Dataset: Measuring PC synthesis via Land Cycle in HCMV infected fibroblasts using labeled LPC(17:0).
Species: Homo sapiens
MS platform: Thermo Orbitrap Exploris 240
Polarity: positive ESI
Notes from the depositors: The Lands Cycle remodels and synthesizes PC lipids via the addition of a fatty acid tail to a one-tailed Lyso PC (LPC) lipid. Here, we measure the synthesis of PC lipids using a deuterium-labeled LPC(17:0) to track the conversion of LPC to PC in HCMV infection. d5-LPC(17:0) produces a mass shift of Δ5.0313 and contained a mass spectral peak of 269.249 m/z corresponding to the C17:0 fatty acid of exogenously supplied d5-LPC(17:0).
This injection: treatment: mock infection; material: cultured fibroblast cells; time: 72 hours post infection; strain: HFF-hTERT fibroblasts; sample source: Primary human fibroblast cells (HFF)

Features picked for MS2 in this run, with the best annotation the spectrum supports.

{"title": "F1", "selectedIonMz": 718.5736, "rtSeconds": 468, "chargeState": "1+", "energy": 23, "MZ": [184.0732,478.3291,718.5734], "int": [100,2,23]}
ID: Lipid PC O-32:1 (C40H80NO7P, [M+H]+); chains and positions are not fixed.

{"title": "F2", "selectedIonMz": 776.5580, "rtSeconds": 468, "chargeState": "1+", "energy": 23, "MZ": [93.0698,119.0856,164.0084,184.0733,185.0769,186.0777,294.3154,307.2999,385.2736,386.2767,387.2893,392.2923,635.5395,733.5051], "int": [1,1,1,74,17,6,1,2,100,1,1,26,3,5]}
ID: The ion is C45H79NO7P+. Class: Glycerophospholipids.

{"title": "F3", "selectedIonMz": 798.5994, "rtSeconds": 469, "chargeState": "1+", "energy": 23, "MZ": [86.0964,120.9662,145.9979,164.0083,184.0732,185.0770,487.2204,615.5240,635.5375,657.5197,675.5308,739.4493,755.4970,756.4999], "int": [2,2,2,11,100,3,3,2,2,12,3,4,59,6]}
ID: Ion formula probably C45H85NO8P+.

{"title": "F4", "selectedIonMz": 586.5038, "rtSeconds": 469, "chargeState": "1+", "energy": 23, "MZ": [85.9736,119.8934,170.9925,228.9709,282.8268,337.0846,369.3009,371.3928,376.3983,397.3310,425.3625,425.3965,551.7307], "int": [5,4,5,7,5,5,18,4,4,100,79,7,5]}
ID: C34H68NO6+; most likely C34H64O6 as [M+NH4]+. No structure assigned. Class: Glycerolipids.

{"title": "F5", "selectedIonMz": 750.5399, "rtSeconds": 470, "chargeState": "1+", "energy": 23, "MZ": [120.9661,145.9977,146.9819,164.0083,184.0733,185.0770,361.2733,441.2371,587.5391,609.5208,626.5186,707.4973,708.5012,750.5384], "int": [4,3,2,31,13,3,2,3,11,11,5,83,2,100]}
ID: The ion is C41H78NNaO7P+. Class: Glycerophospholipids. Another ion of the same compound would help confirm this.

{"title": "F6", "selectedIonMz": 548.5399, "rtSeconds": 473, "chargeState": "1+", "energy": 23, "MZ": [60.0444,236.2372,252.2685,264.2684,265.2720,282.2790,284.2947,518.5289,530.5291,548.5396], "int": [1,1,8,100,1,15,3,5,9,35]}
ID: The ion is C36H70NO2+. Class: Sphingolipids.

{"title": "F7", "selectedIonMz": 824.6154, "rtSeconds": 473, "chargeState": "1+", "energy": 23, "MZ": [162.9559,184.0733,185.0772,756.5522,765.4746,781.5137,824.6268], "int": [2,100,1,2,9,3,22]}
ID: The ion is C47H87NO8P+. Class: Glycerophospholipids.

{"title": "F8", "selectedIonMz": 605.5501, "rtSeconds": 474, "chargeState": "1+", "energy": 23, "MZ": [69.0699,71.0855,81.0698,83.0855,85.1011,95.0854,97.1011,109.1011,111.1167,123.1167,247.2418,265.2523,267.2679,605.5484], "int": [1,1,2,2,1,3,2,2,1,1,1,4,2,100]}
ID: The ion is C39H73O4+. Class: Glycerolipids.

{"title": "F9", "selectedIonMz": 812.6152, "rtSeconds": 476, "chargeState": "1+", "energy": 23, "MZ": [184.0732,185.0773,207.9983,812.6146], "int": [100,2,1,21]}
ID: C46H87NO8P+; most likely C46H86NO8P as [M+H]+. No structure assigned. Class: Glycerophospholipids.

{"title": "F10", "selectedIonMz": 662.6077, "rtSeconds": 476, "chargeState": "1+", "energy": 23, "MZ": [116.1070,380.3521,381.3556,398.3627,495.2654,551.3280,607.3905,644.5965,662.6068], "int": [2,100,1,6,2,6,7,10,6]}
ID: The ion is C42H80NO4+. Class: Fatty Acyls.

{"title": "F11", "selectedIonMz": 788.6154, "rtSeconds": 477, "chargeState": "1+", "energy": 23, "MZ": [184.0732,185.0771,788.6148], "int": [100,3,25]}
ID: Lipid PC 36:1 (C44H86NO8P, [M+H]+); chains and positions are not fixed.

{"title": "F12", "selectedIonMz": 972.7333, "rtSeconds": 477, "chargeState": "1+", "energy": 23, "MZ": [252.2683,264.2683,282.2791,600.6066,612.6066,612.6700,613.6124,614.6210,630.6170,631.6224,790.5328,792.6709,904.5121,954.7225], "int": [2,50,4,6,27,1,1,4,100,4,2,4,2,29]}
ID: C54H101NO13, seen as [M+H]+: Hex2Cer 18:1;O2/24:1. (dihexosylceramide)

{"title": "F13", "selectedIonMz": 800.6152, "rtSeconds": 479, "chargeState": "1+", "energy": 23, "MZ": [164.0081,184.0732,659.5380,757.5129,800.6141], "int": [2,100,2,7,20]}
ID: C45H87NO8P+; most likely C45H86NO8P as [M+H]+. No structure assigned. Class: Glycerophospholipids.

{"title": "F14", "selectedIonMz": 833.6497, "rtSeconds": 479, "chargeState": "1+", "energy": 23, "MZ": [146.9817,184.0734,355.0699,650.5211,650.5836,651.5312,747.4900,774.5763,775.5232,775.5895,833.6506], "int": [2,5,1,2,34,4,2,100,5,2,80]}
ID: C47H91N2NaO6P+; most likely C47H91N2O6P as [M+Na]+. No structure assigned. Class: Sphingolipids.

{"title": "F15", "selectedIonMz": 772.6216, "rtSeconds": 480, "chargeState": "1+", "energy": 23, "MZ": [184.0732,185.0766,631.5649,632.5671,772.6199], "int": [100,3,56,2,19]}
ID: Lipid PC O-36:2 (C44H86NO7P, [M+H]+); chains and positions are not fixed.

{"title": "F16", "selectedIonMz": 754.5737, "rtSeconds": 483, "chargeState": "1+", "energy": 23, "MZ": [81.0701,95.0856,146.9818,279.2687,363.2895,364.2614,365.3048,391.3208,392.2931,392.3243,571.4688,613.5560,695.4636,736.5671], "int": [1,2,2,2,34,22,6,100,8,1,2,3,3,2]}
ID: The ion is C43H81NO7P+. Class: Glycerophospholipids.

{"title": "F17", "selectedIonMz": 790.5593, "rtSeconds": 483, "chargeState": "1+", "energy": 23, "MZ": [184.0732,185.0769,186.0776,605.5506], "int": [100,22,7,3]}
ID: C42H81NO10P+; most likely C42H80NO10P as [M+H]+. No structure assigned. Class: Glycerophospholipids.

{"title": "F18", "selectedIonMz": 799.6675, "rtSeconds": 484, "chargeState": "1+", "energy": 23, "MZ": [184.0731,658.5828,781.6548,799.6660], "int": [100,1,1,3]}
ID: C46H92N2O6P+; most likely C46H91N2O6P as [M+H]+. No structure assigned. Class: Sphingolipids.

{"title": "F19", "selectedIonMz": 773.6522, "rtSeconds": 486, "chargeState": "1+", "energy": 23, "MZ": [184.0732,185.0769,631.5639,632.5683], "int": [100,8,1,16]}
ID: Lipid SM 39:1;O2 (C44H89N2O6P, [M+H]+); chains and positions are not fixed.

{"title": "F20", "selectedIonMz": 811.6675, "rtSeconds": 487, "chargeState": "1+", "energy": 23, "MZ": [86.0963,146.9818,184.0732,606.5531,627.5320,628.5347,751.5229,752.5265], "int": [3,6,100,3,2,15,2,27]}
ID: Lipid SM 42:3;O2 (C47H91N2O6P, [M+H]+); chains and positions are not fixed.

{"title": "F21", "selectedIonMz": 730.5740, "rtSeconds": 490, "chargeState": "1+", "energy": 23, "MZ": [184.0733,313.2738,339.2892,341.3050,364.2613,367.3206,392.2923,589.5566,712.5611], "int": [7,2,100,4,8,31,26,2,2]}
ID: The ion is C41H81NO7P+. Class: Glycerophospholipids.

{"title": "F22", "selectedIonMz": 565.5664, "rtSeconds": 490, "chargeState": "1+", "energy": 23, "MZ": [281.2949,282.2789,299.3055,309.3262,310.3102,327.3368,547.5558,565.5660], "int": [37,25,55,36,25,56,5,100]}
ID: The ion is C36H73N2O2+.

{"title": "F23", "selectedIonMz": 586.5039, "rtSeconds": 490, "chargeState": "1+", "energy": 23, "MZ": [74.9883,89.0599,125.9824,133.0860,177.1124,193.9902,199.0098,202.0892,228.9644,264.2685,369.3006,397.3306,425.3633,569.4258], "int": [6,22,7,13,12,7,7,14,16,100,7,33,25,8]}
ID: The ion is C34H68NO6+. Class: Glycerolipids.

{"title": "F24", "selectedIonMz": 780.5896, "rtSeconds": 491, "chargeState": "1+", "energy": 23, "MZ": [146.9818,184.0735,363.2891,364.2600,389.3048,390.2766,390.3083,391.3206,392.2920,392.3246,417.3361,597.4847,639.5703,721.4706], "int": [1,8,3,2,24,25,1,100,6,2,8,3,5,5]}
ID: The ion is C45H83NO7P+. Class: Glycerophospholipids.

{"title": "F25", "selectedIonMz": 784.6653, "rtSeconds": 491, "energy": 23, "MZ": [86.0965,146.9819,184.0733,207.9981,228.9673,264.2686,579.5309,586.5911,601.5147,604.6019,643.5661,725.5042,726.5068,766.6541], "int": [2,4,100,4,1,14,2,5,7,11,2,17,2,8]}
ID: Unknown.

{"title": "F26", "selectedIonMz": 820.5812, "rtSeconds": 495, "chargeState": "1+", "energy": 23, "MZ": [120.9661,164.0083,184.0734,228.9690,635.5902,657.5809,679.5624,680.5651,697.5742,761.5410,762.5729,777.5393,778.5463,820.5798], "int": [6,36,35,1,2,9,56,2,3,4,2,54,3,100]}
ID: The ion is C45H84NNaO8P+. Class: Glycerophospholipids.

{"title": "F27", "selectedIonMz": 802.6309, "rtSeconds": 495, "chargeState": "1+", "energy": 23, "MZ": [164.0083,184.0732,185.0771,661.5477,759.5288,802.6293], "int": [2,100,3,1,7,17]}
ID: Level 3: PC 37:1 | C45H88NO8P | [M+H]+. Only the total of carbons and double bonds is known.

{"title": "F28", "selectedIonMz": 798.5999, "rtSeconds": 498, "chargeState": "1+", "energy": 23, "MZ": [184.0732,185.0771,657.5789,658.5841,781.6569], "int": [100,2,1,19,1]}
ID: The ion is C45H85NO8P+. Class: Glycerophospholipids.

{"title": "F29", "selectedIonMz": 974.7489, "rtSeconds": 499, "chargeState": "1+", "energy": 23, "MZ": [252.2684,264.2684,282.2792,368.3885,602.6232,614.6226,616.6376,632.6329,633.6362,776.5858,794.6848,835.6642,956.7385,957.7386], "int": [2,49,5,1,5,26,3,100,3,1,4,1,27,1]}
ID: [M+H]+ of Hex2Cer 18:1;O2/24:0, C54H103NO13; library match, given at the level the spectrum supports. Double-bond positions are not determined. Class: dihexosylceramide.

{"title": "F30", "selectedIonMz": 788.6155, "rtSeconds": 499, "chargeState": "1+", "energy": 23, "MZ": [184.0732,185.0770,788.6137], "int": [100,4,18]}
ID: Lipid PC 36:1 (C44H86NO8P, [M+H]+); chains and positions are not fixed.

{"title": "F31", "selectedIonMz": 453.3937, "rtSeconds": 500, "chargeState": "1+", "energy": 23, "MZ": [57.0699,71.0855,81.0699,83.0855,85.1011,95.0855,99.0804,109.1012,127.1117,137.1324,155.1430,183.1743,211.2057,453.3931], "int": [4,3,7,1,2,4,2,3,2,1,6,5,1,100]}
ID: The ion is C28H53O4+.

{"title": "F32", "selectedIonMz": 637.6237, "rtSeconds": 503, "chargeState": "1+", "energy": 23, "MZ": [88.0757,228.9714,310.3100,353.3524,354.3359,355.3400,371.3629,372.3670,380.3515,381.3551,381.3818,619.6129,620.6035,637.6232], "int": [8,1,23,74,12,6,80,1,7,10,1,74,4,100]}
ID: C40H81N2O3+; most likely C40H80N2O3 as [M+H]+. No structure assigned. Class: Fatty Acyls.
Candidates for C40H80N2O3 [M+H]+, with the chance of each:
  CCCCCCCCCCCCCCCCCC(=O)NCCN(CCO)C(=O)CCCCCCCCCCCCCCCCC: 0.45
  CCCCCCCCCCCCCCCCCC(=O)OCCN(CCN)C(=O)CCCCCCCCCCCCCCCCC (in silico): 0.08
  none of these: 0.47

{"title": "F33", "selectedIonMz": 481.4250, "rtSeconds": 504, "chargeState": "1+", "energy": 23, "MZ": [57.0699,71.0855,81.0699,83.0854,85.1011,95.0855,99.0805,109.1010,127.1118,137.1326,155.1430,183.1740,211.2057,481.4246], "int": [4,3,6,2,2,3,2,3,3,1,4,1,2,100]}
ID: The ion is C30H57O4+. Class: Glycerolipids.
